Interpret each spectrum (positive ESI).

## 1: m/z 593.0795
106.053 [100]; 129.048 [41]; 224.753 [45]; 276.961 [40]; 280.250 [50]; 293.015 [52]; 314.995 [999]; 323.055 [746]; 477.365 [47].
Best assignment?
Unassigned. tR 2.4 min.

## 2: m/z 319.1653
148.076 [905] C9H10NO+; 166.086 [999] C9H12NO2+; 194.081 [592] C10H12NO3+; 268.770 [66]; 273.160 [317] C16H21N2O2+ (CH2O2 lost); 290.104 [104]; 301.152 [94].
Which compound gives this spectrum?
Ion C17H23N2O4+, likely [M+H]+ of C17H22N2O4; structure open. tR 3.5 min.

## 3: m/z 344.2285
55.892 [42]; 89.060 [999] C4H9O2+ (piece *CCOCCO); 133.086 [562] C6H13O3+ (piece *CCOCCOCCO); 176.938 [56]; 177.112 [77] C8H17O4+ (piece *CCOCCOCCOCCO); 199.232 [46]; 217.863 [50]; 232.929 [67]; 256.900 [52]; 318.302 [47]; 321.129 [55]; 326.735 [47]; 327.202 [213] C14H31O8+ (NH3 lost).
What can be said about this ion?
[M+NH4]+ of C14H30O8: heptaethylene glycol, OCCOCCOCCOCCOCCOCCOCCO. tR 2.3 min.
Chance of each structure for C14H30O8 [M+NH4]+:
  heptaethylene glycol, OCCOCCOCCOCCOCCOCCOCCO (93%)
  none of these (7%)

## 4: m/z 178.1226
58.066 [194] C3H8N+; 88.022 [91]; 91.054 [174] C7H7+ (C4H9NO lost); 119.049 [543] C8H7O+ (C3H9N lost); 128.951 [27]; 131.974 [113]; 141.959 [24]; 146.823 [23]; 149.985 [38]; 155.975 [138]; 166.925 [25]; 172.953 [34]; 178.123 [999] C11H16NO+ (precursor).
What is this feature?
Composition C11H16NO+; not identified further. tR 2.2 min.
Chance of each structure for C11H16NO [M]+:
  trimethyl(phenacyl)azanium, C[N+](C)(C)CC(=O)c1ccccc1 (23%)
  (3-formylphenyl)methyl-trimethylazanium, C[N+](C)(C)Cc1cccc(C=O)c1 (18%)
  (2-formylphenyl)methyl-trimethylazanium, C[N+](C)(C)Cc1ccccc1C=O (17%)
  (4-formylphenyl)methyl-trimethylazanium, C[N+](C)(C)Cc1ccc(C=O)cc1 (4%)
  none of these (38%)

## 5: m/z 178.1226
50.040 [27]; 58.066 [233] C3H8N+; 88.022 [74]; 90.948 [29]; 91.054 [149] C7H7+ (C4H9NO lost); 113.963 [66]; 114.948 [40]; 115.979 [30]; 118.086 [56]; 119.049 [526] C8H7O+ (C3H9N lost); 120.052 [38]; 131.974 [140]; 132.970 [42]; 146.962 [31]; 149.985 [51]; 150.191 [34]; 155.975 [199]; 172.953 [123]; 178.123 [999] C11H16NO+ (precursor).
Best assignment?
Composition C11H16NO+; not identified further. tR 1.7 min.
Chance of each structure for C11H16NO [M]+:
  (2-formylphenyl)methyl-trimethylazanium, C[N+](C)(C)Cc1ccccc1C=O (14%)
  trimethyl(phenacyl)azanium, C[N+](C)(C)CC(=O)c1ccccc1 (14%)
  (3-formylphenyl)methyl-trimethylazanium, C[N+](C)(C)Cc1cccc(C=O)c1 (11%)
  (4-formylphenyl)methyl-trimethylazanium, C[N+](C)(C)Cc1ccc(C=O)cc1 (7%)
  none of these (54%)

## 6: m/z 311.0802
92.050 [172] C6H6N+; 108.044 [450] C6H6NO+; 155.069 [64]; 156.012 [747] C6H6NO2S+; 156.077 [956] C6H10N3O2+; 173.058 [55]; 218.024 [107] C6H8N3O4S+ (C6H7N lost); 245.104 [198] C12H13N4O2+ (H2O2S lost); 311.080 [999] C12H15N4O4S+ (precursor).
Which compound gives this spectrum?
Sulfadimethoxine, C12H14N4O4S, [M+H]+, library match (level 2). SMILES S(=O)(=O)(Nc1cc(OC)nc(OC)n1)c1ccc(N)cc1 The isomer Sulfadoxine (COc1ncnc(NS(=O)(=O)c2ccc(N)cc2)c1OC) fits about as well. tR 3.6 min.

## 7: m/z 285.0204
92.049 [112] C6H6N+; 108.044 [373] C6H6NO+; 156.012 [999] C6H6NO2S+; 285.021 [91] C10H10ClN4O2S+ (precursor).
Annotation?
[M+H]+ of C10H9ClN4O2S: Sulfachloropyridazine, Nc1ccc(S(=O)(=O)Nc2ccc(Cl)nn2)cc1, or an isomer much like it. tR 3.3 min.
Chance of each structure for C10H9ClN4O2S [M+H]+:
  Sulfachloropyridazine, Nc1ccc(S(=O)(=O)Nc2ccc(Cl)nn2)cc1 (46%)
  Sulfaclozine, Nc1ccc(S(=O)(=O)Nc2cncc(Cl)n2)cc1 (4%)
  none of these (50%)

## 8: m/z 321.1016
65.045 [63]; 124.087 [140] C6H10N3+ (piece *Nc1nc(C)cc(C)n1); 134.060 [147] C8H8NO+ (piece *c1ccc(NC(C)=O)cc1); 198.023 [259] C8H8NO3S+ (piece *S(=O)(=O)c1ccc(NC(C)=O)cc1); 204.044 [535] C6H10N3O3S+; 321.101 [999] C14H17N4O3S+ (precursor).
What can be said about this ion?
[M+H]+ of C14H16N4O3S: N4-Acetylsulfamethazine, CC(=O)Nc1ccc(S(=O)(=O)Nc2nc(C)cc(C)n2)cc1. tR 2.7 min.
Chance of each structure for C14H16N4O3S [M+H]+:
  N4-Acetylsulfamethazine, CC(=O)Nc1ccc(S(=O)(=O)Nc2nc(C)cc(C)n2)cc1 (97%)
  none of these (3%)
